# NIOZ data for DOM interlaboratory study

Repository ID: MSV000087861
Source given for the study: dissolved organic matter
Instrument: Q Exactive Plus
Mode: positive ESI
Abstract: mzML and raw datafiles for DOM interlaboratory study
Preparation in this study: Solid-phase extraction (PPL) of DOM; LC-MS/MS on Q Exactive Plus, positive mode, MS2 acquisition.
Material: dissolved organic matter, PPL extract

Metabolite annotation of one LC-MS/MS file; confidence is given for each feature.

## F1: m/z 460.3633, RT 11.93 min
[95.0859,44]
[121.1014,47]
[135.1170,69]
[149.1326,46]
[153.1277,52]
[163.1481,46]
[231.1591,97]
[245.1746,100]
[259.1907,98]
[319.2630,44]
Likely formula C25H46O6 ([M+NH4]+, ion C25H50NO6+).
Annotated peaks: m/z 95.0859 C7H11+; m/z 121.1014 C9H13+; m/z 135.1170 C10H15+; m/z 149.1326 C11H17+; m/z 153.1277 C10H17O+; m/z 163.1481 C12H19+; m/z 231.1591 C12H23O4+; m/z 245.1746 C13H25O4+; m/z 259.1907 C14H27O4+

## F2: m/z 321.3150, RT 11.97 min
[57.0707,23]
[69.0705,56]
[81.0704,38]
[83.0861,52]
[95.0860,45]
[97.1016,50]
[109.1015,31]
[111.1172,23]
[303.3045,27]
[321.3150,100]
Composition C22H41O+; not identified further. Likely class: Fatty Acyls.
Annotated peaks: m/z 57.0707 C4H9+; m/z 69.0705 C5H9+; m/z 81.0704 C6H9+; m/z 83.0861 C6H11+; m/z 95.0860 C7H11+; m/z 97.1016 C7H13+; m/z 109.1015 C8H13+; m/z 111.1172 C8H15+; m/z 321.3150 precursor

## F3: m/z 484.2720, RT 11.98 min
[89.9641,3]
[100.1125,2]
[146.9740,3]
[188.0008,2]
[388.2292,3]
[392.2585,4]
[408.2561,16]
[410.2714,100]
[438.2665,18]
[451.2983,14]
Unassigned.

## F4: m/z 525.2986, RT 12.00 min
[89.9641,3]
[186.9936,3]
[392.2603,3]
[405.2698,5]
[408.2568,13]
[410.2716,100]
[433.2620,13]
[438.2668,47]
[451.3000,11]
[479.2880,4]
No confident match or formula.

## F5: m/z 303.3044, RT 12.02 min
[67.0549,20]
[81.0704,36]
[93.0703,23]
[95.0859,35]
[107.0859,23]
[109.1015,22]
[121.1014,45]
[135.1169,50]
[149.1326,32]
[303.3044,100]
Composition C22H39+; not identified further.
Annotated peaks: m/z 67.0549 C5H7+; m/z 81.0704 C6H9+; m/z 93.0703 C7H9+; m/z 95.0859 C7H11+; m/z 107.0859 C8H11+; m/z 109.1015 C8H13+; m/z 121.1014 C9H13+; m/z 135.1169 C10H15+; m/z 149.1326 C11H17+; m/z 303.3044 precursor
Candidates for C22H40O [M+H-H2O]+, with the chance of each: 5% 2-ethyl-3-[(2Z,5Z)-octadeca-2,5-dienyl]oxirane, CCCCCCCCCCCCC=CCC=CCC1OC1CC; 3% CCC=CCC=CCC=CC(O)CCCCCCCCCCC (in silico); 3% 2-dodecyl-3-[(2Z,5Z)-octa-2,5-dienyl]oxirane, CCC=CCC=CCC1OC1CCCCCCCCCCCC; 89% something else

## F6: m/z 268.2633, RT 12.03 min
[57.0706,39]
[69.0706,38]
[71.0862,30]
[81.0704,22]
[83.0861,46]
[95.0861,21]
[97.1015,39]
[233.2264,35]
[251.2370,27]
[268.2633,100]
Composition C17H34NO+; not identified further. Likely class: Fatty Acyls.
Annotated peaks: m/z 57.0706 C4H9+; m/z 69.0706 C5H9+; m/z 71.0862 C5H11+; m/z 81.0704 C6H9+; m/z 83.0861 C6H11+; m/z 95.0861 C7H11+; m/z 97.1015 C7H13+; m/z 233.2264 C17H29+; m/z 251.2370 C17H31O+; m/z 268.2633 precursor

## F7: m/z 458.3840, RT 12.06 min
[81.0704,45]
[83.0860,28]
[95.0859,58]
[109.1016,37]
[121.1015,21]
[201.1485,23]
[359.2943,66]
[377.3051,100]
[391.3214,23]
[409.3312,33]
Likely formula C26H48O5 ([M+NH4]+, ion C26H52NO5+).
Annotated peaks: m/z 81.0704 C6H9+; m/z 83.0860 C6H11+; m/z 95.0859 C7H11+; m/z 109.1016 C8H13+; m/z 121.1015 C9H13+; m/z 201.1485 C11H21O3+; m/z 377.3051 C24H41O3+; m/z 391.3214 C25H43O3+

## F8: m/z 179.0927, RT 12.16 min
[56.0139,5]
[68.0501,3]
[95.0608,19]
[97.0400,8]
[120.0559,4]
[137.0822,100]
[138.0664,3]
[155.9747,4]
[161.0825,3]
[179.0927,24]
Composition C8H11N4O+; not identified further.
Annotated peaks: m/z 56.0139 C2H2NO+; m/z 95.0608 C5H7N2+; m/z 97.0400 C4H5N2O+; m/z 137.0822 C6H9N4+; m/z 179.0927 precursor

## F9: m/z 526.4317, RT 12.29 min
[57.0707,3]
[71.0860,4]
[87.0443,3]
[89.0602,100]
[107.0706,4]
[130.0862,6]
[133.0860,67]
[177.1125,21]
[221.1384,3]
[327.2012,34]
Likely formula C27H56O8 ([M+NH4]+, ion C27H60NO8+). Likely class: Organooxygen compounds.
Annotated peaks: m/z 107.0706 C4H11O3+
Candidates for C27H56O8 [M+NH4]+, with the chance of each: 19% CCCCCCCCCCCCCOCCOCCOCCOCCOCCOCCOCCO; 10% CCCCCCCCCCCC(C)OCCOCCOCCOCCOCCOCCOCCO (in silico); 71% something else

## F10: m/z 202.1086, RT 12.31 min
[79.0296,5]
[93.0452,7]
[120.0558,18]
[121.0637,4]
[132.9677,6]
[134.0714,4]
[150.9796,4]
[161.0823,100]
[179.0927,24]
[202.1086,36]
Composition C10H12N5+; not identified further.
Annotated peaks: m/z 79.0296 C4H3N2+; m/z 93.0452 C5H5N2+; m/z 120.0558 C6H6N3+; m/z 161.0823 C8H9N4+; m/z 202.1086 precursor

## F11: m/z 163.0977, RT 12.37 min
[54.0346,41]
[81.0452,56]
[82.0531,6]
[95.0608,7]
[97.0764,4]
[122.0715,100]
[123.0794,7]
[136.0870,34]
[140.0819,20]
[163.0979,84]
Composition C8H11N4+; not identified further.
Annotated peaks: m/z 54.0346 C3H4N+; m/z 81.0452 C4H5N2+; m/z 95.0608 C5H7N2+; m/z 97.0764 C5H9N2+; m/z 122.0715 C6H8N3+; m/z 136.0870 C7H10N3+; m/z 163.0979 precursor

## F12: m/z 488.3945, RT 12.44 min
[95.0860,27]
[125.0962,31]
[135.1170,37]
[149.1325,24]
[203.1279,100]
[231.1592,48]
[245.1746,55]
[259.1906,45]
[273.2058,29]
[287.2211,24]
Likely formula C27H50O6 ([M+NH4]+, ion C27H54NO6+). Likely class: Fatty Acyls.
Annotated peaks: m/z 95.0860 C7H11+; m/z 125.0962 C8H13O+; m/z 135.1170 C10H15+; m/z 149.1325 C11H17+; m/z 203.1279 C10H19O4+; m/z 231.1592 C12H23O4+; m/z 245.1746 C13H25O4+; m/z 259.1906 C14H27O4+

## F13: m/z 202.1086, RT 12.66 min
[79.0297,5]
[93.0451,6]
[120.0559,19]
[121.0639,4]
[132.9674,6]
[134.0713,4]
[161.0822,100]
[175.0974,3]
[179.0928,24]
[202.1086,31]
Composition C10H12N5+; not identified further.
Annotated peaks: m/z 79.0297 C4H3N2+; m/z 93.0451 C5H5N2+; m/z 120.0559 C6H6N3+; m/z 134.0713 C7H8N3+; m/z 161.0822 C8H9N4+; m/z 202.1086 precursor

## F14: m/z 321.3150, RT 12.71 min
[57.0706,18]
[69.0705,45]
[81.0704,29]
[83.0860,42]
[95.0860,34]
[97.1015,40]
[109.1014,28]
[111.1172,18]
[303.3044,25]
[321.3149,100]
Composition C22H41O+; not identified further. Likely class: Fatty Acyls.
Annotated peaks: m/z 57.0706 C4H9+; m/z 69.0705 C5H9+; m/z 81.0704 C6H9+; m/z 83.0860 C6H11+; m/z 95.0860 C7H11+; m/z 97.1015 C7H13+; m/z 109.1014 C8H13+; m/z 111.1172 C8H15+; m/z 321.3149 precursor

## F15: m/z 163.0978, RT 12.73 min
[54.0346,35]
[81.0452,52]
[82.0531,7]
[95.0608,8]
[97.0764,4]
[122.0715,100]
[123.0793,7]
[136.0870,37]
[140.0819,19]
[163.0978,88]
Composition C8H11N4+; not identified further.
Annotated peaks: m/z 54.0346 C3H4N+; m/z 81.0452 C4H5N2+; m/z 95.0608 C5H7N2+; m/z 122.0715 C6H8N3+; m/z 136.0870 C7H10N3+; m/z 163.0978 precursor

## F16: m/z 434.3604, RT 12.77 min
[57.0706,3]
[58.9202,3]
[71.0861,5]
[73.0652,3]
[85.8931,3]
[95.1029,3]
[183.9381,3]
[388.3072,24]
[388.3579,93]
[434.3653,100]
No annotation.

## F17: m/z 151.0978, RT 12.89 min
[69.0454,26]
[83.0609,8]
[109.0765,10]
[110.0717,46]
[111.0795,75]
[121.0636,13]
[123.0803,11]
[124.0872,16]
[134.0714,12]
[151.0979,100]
Composition C7H11N4+; not identified further.
Annotated peaks: m/z 69.0454 C3H5N2+; m/z 83.0609 C4H7N2+; m/z 109.0765 C6H9N2+; m/z 110.0717 C5H8N3+; m/z 121.0636 C6H7N3+•; m/z 123.0803 C6H9N3+•; m/z 124.0872 C6H10N3+; m/z 134.0714 C7H8N3+; m/z 151.0979 precursor

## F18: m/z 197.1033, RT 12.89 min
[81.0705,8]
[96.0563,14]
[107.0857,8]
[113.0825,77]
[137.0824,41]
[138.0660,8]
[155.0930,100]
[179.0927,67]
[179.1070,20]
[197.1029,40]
Likely formula C8H12N4O2 ([M+H]+, ion C8H13N4O2+).
Annotated peaks: m/z 81.0705 C6H9+; m/z 96.0563 C4H6N3+; m/z 113.0825 C4H9N4+; m/z 137.0824 C6H9N4+; m/z 138.0660 C6H8N3O+; m/z 155.0930 C6H11N4O+; m/z 179.0927 C8H11N4O+; m/z 197.1029 precursor

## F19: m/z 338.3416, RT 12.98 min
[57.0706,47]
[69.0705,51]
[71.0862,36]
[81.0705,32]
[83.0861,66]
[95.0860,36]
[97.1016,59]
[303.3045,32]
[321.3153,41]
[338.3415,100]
Composition C22H44NO+; not identified further. Likely class: Fatty Acyls.
Annotated peaks: m/z 57.0706 C4H9+; m/z 69.0705 C5H9+; m/z 71.0862 C5H11+; m/z 81.0705 C6H9+; m/z 83.0861 C6H11+; m/z 95.0860 C7H11+; m/z 97.1016 C7H13+; m/z 321.3153 C22H41O+; m/z 338.3415 precursor

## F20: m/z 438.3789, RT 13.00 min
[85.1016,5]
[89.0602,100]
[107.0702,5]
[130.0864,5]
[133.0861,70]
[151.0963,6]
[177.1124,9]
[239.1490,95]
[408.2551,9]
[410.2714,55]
Likely formula C23H48O6 ([M+NH4]+, ion C23H52NO6+). Likely class: Organooxygen compounds.
Annotated peaks: m/z 85.1016 C6H13+; m/z 107.0702 C4H11O3+; m/z 151.0963 C6H15O4+; m/z 239.1490 C10H23O6+
Candidates for C23H48O6 [M+NH4]+, with the chance of each: 20% 2-[2-[2-[2-(2-tridecoxyethoxy)ethoxy]ethoxy]ethoxy]ethanol, CCCCCCCCCCCCCOCCOCCOCCOCCOCCO; 11% CCCCCCCCCCCC(C)OCCOCCOCCOCCOCCO (in silico); 69% something else
